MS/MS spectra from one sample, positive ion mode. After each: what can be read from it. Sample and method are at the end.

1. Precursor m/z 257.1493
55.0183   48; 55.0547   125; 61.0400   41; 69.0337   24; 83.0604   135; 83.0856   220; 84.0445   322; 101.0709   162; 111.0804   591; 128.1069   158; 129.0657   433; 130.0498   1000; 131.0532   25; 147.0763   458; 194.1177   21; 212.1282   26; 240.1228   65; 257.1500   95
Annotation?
Likely formula C12H20N2O4 ([M+H]+, ion C12H21N2O4+). Confidence 0.74. Observed at 2.5 min.
Peak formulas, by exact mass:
- 257.1500 precursor
- 240.1228 C12H18NO4+ (NH3 lost)
- 147.0763 C5H11N2O3+
- 130.0498 C5H8NO3+
- 129.0657 C5H9N2O2+
- 128.1069 C7H14NO+
- 111.0804 C7H11O+
- 101.0709 C4H9N2O+
- 84.0445 C4H6NO+
- 83.0856 C6H11+
- 83.0604 C4H7N2+
- 55.0547 C4H7+
- 55.0183 C3H3O+
Ranked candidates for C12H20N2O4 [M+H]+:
- 0.17 N(2)-[(2E)-3-methylhex-2-enoyl]-glutamine, CCCC(C)=CC(=O)NC(CCC(N)=O)C(=O)O
- 0.06 5-amino-2-(hept-2-enoylamino)-5-oxopentanoic acid, CCCCC=CC(=O)NC(CCC(N)=O)C(=O)O (in silico)
- 0.77 not listed

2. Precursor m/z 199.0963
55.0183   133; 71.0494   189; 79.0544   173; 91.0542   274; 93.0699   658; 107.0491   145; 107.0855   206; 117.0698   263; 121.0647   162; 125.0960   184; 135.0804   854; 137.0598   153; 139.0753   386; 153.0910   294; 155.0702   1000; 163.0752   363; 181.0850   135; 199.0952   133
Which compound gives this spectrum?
Ion formula C10H15O4+; adduct and structure open. Confidence 1.00. Observed at 2.5 min.
Peak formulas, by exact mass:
- 199.0952 precursor
- 181.0850 C10H13O3+ (H2O lost)
- 163.0752 C10H11O2+ (2 H2O lost)
- 155.0702 C8H11O3+ (C2H4O lost)
- 153.0910 C9H13O2+ (CH2O2 lost)
- 139.0753 C8H11O2+ (C2H4O2 lost)
- 137.0598 C8H9O2+ (C2H6O2 lost)
- 135.0804 C9H11O+ (CH2O2 + H2O lost)
- 125.0960 C8H13O+ (C2H2O3 lost)
- 121.0647 C8H9O+ (C2H6O3 lost)
- 117.0698 C9H9+ (CH6O4 lost)
- 107.0855 C8H11+ (C2H4O4 lost)
- 107.0491 C7H7O+ (C3H8O3 lost)
- 93.0699 C7H9+
- 91.0542 C7H7+
- 79.0544 C6H7+
- 71.0494 C4H7O+
- 55.0183 C3H3O+

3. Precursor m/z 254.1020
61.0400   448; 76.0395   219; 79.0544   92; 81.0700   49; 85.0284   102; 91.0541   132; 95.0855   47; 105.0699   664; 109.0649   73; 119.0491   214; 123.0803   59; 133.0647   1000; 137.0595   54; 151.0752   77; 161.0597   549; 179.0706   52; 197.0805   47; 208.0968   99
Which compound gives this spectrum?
Likely formula C12H15NO5 ([M+H]+, ion C12H16NO5+). Likely class: Carboxylic acids and derivatives. Confidence 0.81. Observed at 2.6 min.
Peak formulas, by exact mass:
- 208.0968 C11H14NO3+ (CH2O2 lost)
- 197.0805 C10H13O4+ (C2H3NO lost)
- 179.0706 C10H11O3+ (C2H5NO2 lost)
- 161.0597 C10H9O2+ (C2H7NO3 lost)
- 151.0752 C9H11O2+
- 137.0595 C8H9O2+
- 133.0647 C9H9O+
- 123.0803 C8H11O+
- 119.0491 C8H7O+
- 109.0649 C7H9O+
- 105.0699 C8H9+
- 95.0855 C7H11+
- 91.0541 C7H7+
- 85.0284 C4H5O2+
- 81.0700 C6H9+
- 79.0544 C6H7+
- 76.0395 C2H6NO2+

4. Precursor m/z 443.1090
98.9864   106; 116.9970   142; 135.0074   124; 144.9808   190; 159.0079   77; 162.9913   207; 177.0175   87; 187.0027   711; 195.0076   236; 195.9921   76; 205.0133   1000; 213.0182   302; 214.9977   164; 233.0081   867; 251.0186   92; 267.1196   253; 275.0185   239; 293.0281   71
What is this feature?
Not annotated. Observed at 2.4 min.

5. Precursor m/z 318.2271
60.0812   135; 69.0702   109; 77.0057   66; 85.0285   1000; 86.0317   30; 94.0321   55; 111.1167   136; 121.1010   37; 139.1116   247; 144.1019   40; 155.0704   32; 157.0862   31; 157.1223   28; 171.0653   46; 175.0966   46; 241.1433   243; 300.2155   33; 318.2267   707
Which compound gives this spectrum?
[M+H]+ of CAR 9:0;O, C16H31NO5 (rule-based lipid annotation). Observed at 2.5 min.
Peak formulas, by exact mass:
- 318.2267 precursor
- 241.1433 C13H21O4+ (C3H11NO lost)
- 175.0966 C8H15O4+
- 171.0653 C8H11O4+
- 144.1019 C7H14NO2+
- 139.1116 C9H15O+
- 111.1167 C8H15+
- 85.0285 C4H5O2+
- 69.0702 C5H9+
- 60.0812 C3H10N+

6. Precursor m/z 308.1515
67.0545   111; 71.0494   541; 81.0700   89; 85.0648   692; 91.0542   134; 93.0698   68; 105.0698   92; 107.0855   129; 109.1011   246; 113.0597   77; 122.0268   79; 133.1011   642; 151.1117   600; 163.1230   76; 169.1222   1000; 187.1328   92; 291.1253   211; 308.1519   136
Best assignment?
Ion formula C13H26NO5S+; adduct and structure open. Likely class: Carboxylic acids and derivatives. Confidence 0.98. Observed at 2.5 min.
Peak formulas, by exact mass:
- 308.1519 precursor
- 291.1253 C13H23O5S+ (NH3 lost)
- 187.1328 C10H19O3+
- 169.1222 C10H17O2+
- 151.1117 C10H15O+
- 133.1011 C10H13+
- 122.0268 C3H8NO2S+
- 113.0597 C6H9O2+
- 109.1011 C8H13+
- 107.0855 C8H11+
- 105.0698 C8H9+
- 93.0698 C7H9+
- 91.0542 C7H7+
- 85.0648 C5H9O+
- 81.0700 C6H9+
- 71.0494 C4H7O+
- 67.0545 C5H7+

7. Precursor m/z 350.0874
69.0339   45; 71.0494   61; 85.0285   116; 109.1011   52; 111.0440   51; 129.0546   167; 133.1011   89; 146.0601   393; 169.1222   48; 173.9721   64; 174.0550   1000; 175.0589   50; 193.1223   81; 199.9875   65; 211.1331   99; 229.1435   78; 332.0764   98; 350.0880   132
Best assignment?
Likely formula C16H15NO8 ([M+H]+, ion C16H16NO8+). Confidence 0.92. Observed at 2.4 min.
Peak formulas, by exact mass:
- 350.0880 precursor
- 332.0764 C16H14NO7+ (H2O lost)
- 174.0550 C10H8NO2+
- 146.0601 C9H8NO+
- 133.1011 C10H13+
- 129.0546 C6H9O3+
- 111.0440 C6H7O2+
- 85.0285 C4H5O2+
- 71.0494 C4H7O+
- 69.0339 C4H5O+

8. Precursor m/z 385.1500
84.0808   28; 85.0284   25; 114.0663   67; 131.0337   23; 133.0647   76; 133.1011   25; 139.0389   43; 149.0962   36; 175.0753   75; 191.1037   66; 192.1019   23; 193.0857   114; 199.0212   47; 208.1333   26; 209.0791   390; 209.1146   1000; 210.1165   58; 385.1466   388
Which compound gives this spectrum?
Unassigned. Observed at 2.4 min.

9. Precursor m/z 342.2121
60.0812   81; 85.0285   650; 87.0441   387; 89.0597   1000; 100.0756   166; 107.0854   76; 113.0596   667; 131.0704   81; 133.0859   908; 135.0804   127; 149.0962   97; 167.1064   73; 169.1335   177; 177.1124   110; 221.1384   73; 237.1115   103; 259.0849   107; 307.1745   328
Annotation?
Likely formula C14H28O8 ([M+NH4]+, ion C14H32NO8+). Confidence 0.98. Observed at 2.5 min.
Peak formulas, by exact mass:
- 307.1745 C14H27O7+ (H2O + NH3 lost)
- 221.1384 C10H21O5+
- 177.1124 C8H17O4+
- 167.1064 C10H15O2+
- 149.0962 C10H13O+
- 135.0804 C9H11O+
- 133.0859 C6H13O3+
- 131.0704 C6H11O3+
- 113.0596 C6H9O2+
- 107.0854 C8H11+
- 89.0597 C4H9O2+
- 87.0441 C4H7O2+
- 85.0285 C4H5O2+

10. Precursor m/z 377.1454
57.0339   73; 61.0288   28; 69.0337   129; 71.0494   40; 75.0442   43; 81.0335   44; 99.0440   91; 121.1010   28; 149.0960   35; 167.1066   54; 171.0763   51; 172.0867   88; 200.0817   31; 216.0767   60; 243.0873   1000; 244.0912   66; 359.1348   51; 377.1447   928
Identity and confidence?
[M+H]+, C17H20N4O6, c12nc(=O)[nH]c(=O)c-1nc1cc(C)c(C)cc1n2CC(O)C(O)C(O)CO, Riboflavin [level 2]. Observed at 2.5 min.
Peak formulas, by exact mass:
- 377.1447 precursor
- 359.1348 C17H19N4O5+ (H2O lost)
- 243.0873 C12H11N4O2+ (piece *n1c2nc(=O)[nH]c(=O)c-2nc2cc(C)c(C)cc21)
- 216.0767 C11H10N3O2+
- 200.0817 C11H10N3O+
- 172.0867 C10H10N3+
- 99.0440 C5H7O2+
- 81.0335 C5H5O+
- 75.0442 C3H7O2+
- 71.0494 C4H7O+
- 69.0337 C4H5O+
- 61.0288 C2H5O2+
- 57.0339 C3H5O+

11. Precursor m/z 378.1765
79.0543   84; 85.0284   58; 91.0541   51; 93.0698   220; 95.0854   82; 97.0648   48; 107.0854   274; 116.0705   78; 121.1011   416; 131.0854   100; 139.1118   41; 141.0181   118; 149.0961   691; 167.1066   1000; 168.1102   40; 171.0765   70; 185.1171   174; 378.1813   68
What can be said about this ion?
Ion formula C16H28NO9+; adduct and structure open. Confidence 1.00. Observed at 2.4 min.
Peak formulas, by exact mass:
- 185.1171 C10H17O3+
- 167.1066 C10H15O2+
- 149.0961 C10H13O+
- 141.0181 C6H5O4+
- 139.1118 C9H15O+
- 131.0854 C10H11+
- 121.1011 C9H13+
- 107.0854 C8H11+
- 97.0648 C6H9O+
- 95.0854 C7H11+
- 93.0698 C7H9+
- 91.0541 C7H7+
- 85.0284 C4H5O2+
- 79.0543 C6H7+

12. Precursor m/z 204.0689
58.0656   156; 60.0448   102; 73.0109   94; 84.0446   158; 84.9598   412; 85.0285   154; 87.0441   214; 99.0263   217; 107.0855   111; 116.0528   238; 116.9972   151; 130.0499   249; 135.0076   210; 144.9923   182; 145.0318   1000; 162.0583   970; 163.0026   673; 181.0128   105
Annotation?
Likely formula C8H13NO3S ([M+H]+, ion C8H14NO3S+). Likely class: Carboxylic acids and derivatives. Confidence 0.93. Observed at 2.4 min.
Peak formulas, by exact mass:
- 162.0583 C6H12NO2S+ (C2H2O lost)
- 145.0318 C6H9O2S+ (C2H5NO lost)
- 130.0499 C5H8NO3+ (C3H6S lost)
- 116.0528 C5H10NS+ (C3H4O3 lost)
- 107.0855 C8H11+ (H3NO3S lost)
- 99.0263 C5H7S+
- 87.0441 C4H7O2+
- 85.0285 C4H5O2+
- 84.0446 C4H6NO+
- 73.0109 C3H5S+
- 60.0448 C2H6NO+
- 58.0656 C3H8N+
Ranked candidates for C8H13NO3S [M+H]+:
- 0.22 3-acetyl-2-ethyl-1,3-thiazolidine-4-carboxylic acid, CCC1SCC(C(=O)O)N1C(C)=O
- 0.12 N-acetyl-S-allylcysteine, C=CCSCC(NC(C)=O)C(=O)O
- 0.66 not listed

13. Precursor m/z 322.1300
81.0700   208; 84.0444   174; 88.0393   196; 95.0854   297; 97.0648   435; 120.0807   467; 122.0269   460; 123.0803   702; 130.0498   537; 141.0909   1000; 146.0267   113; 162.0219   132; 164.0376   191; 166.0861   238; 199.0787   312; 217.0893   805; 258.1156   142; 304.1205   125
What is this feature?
Likely formula C13H23NO6S ([M+H]+, ion C13H24NO6S+). Likely class: Carboxylic acids and derivatives. Confidence 0.98. Observed at 2.4 min.
Peak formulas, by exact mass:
- 304.1205 C13H22NO5S+ (H2O lost)
- 258.1156 C12H20NO3S+ (CH2O2 + H2O lost)
- 217.0893 C10H17O3S+
- 199.0787 C10H15O2S+
- 166.0861 C9H12NO2+
- 164.0376 C5H10NO3S+
- 162.0219 C5H8NO3S+
- 146.0267 C5H8NO2S+
- 141.0909 C8H13O2+
- 130.0498 C5H8NO3+
- 123.0803 C8H11O+
- 122.0269 C3H8NO2S+
- 120.0807 C8H10N+
- 97.0648 C6H9O+
- 95.0854 C7H11+
- 88.0393 C3H6NO2+
- 84.0444 C4H6NO+
- 81.0700 C6H9+

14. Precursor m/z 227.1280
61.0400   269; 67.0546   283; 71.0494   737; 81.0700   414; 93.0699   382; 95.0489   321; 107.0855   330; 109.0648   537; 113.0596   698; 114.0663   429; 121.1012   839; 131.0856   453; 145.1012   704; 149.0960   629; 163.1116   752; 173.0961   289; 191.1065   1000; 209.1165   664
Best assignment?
Precursor ion composition C12H19O4+; no structure assigned. Observed at 2.4 min.
Peak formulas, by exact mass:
- 209.1165 C12H17O3+ (H2O lost)
- 191.1065 C12H15O2+ (2 H2O lost)
- 173.0961 C12H13O+ (3 H2O lost)
- 163.1116 C11H15O+ (CH2O2 + H2O lost)
- 149.0960 C10H13O+ (C2H6O3 lost)
- 145.1012 C11H13+ (CH6O4 lost)
- 131.0856 C10H11+ (C2H8O4 lost)
- 121.1012 C9H13+
- 113.0596 C6H9O2+
- 109.0648 C7H9O+
- 107.0855 C8H11+
- 95.0489 C6H7O+
- 93.0699 C7H9+
- 81.0700 C6H9+
- 71.0494 C4H7O+
- 67.0546 C5H7+

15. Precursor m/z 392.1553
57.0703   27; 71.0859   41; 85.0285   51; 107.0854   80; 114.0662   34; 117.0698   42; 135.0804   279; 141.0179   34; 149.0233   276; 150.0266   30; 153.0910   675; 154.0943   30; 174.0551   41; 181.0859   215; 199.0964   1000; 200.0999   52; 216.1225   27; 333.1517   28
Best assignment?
Likely formula C16H22O10 ([M+NH4]+, ion C16H26NO10+). Confidence 0.98. Observed at 2.5 min.
Peak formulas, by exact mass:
- 199.0964 C10H15O4+
- 181.0859 C10H13O3+
- 174.0551 C10H8NO2+
- 153.0910 C9H13O2+
- 149.0233 C8H5O3+
- 135.0804 C9H11O+
- 117.0698 C9H9+
- 107.0854 C8H11+
- 85.0285 C4H5O2+
- 71.0859 C5H11+

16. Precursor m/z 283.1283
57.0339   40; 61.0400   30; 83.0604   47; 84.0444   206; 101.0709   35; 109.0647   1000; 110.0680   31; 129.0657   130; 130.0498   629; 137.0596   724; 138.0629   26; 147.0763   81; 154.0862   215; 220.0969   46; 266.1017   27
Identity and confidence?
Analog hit: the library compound | CC=CC=CC(=O)NC(CCC(N)=O)C(=O)O | [M+H]+ | delta +42.0106 | +C2H2O. So [M+H]+ of C13H18N2O5. The formula is firmer than the structure. Observed at 2.5 min.
Peak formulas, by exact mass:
- 266.1017 C13H16NO5+ (NH3 lost)
- 154.0862 C8H12NO2+
- 147.0763 C5H11N2O3+
- 137.0596 C8H9O2+
- 130.0498 C5H8NO3+
- 129.0657 C5H9N2O2+
- 109.0647 C7H9O+
- 101.0709 C4H9N2O+
- 84.0444 C4H6NO+
- 83.0604 C4H7N2+
- 57.0339 C3H5O+

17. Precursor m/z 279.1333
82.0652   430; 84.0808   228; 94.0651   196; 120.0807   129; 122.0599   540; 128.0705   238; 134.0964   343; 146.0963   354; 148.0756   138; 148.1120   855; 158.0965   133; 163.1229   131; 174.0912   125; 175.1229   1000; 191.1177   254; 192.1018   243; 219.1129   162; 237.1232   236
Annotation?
Best ion formula, uncertain: C14H19N2O4+. Confidence 0.52. Observed at 2.4 min.
Peak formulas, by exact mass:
- 237.1232 C12H17N2O3+ (C2H2O lost)
- 219.1129 C12H15N2O2+ (C2H4O2 lost)
- 192.1018 C11H14NO2+ (C3H5NO2 lost)
- 191.1177 C11H15N2O+ (C3H4O3 lost)
- 175.1229 C11H15N2+
- 174.0912 C11H12NO+
- 163.1229 C10H15N2+
- 158.0965 C11H12N+
- 148.1120 C10H14N+
- 148.0756 C9H10NO+
- 146.0963 C10H12N+
- 134.0964 C9H12N+
- 128.0705 C6H10NO2+
- 122.0599 C7H8NO+
- 120.0807 C8H10N+
- 94.0651 C6H8N+
- 84.0808 C5H10N+
- 82.0652 C5H8N+

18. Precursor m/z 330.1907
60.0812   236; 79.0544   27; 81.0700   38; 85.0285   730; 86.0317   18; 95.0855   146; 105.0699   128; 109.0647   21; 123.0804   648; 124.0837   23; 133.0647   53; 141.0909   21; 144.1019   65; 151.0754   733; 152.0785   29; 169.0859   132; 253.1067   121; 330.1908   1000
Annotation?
CAR 9:2;O2, C16H27NO6, [M+H]+; acylcarnitine by its class-specific fragments. Observed at 2.4 min.
Peak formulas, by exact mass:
- 330.1908 precursor
- 253.1067 C13H17O5+ (C3H11NO lost)
- 169.0859 C9H13O3+
- 151.0754 C9H11O2+
- 144.1019 C7H14NO2+
- 133.0647 C9H9O+
- 123.0804 C8H11O+
- 105.0699 C8H9+
- 95.0855 C7H11+
- 85.0285 C4H5O2+
- 81.0700 C6H9+
- 60.0812 C3H10N+

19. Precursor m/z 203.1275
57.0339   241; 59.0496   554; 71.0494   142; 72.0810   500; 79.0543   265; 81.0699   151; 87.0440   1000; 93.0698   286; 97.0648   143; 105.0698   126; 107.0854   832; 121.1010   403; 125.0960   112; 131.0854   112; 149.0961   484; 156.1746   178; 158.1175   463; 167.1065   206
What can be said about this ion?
Likely formula C10H18O4 ([M+H]+, ion C10H19O4+). Confidence 0.92. Observed at 2.4 min.
Peak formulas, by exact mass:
- 167.1065 C10H15O2+ (2 H2O lost)
- 149.0961 C10H13O+ (3 H2O lost)
- 131.0854 C10H11+ (H8O4 lost)
- 125.0960 C8H13O+ (C2H6O3 lost)
- 121.1010 C9H13+ (CH6O4 lost)
- 107.0854 C8H11+ (C2H8O4 lost)
- 105.0698 C8H9+ (C2H10O4 lost)
- 97.0648 C6H9O+
- 93.0698 C7H9+
- 87.0440 C4H7O2+
- 81.0699 C6H9+
- 79.0543 C6H7+
- 71.0494 C4H7O+
- 59.0496 C3H7O+
- 57.0339 C3H5O+

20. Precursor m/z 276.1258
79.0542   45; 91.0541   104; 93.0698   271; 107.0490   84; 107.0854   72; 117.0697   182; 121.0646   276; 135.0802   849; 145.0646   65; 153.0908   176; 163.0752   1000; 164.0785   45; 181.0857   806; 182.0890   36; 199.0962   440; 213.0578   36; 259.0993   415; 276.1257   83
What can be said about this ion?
Likely formula C12H18O4S ([M+NH4]+, ion C12H22NO4S+). Confidence 0.93. Observed at 2.4 min.
Peak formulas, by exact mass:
- 276.1257 precursor
- 259.0993 C12H19O4S+ (NH3 lost)
- 199.0962 C10H15O4+ (C2H7NS lost)
- 181.0857 C10H13O3+ (C2H9NOS lost)
- 163.0752 C10H11O2+
- 153.0908 C9H13O2+
- 145.0646 C10H9O+
- 135.0802 C9H11O+
- 121.0646 C8H9O+
- 117.0697 C9H9+
- 107.0854 C8H11+
- 107.0490 C7H7O+
- 93.0698 C7H9+
- 91.0541 C7H7+
- 79.0542 C6H7+

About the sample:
Sample origin: Homo sapiens
Mass spectrometer: Q Exactive
Preparation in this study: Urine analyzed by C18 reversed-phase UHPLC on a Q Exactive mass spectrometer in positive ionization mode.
Sample: clinical group: healthy; method: C18 RP-UHPLC positive mode, Q Exactive; material: urine
Project: SEED Grants - - Urine
Accession: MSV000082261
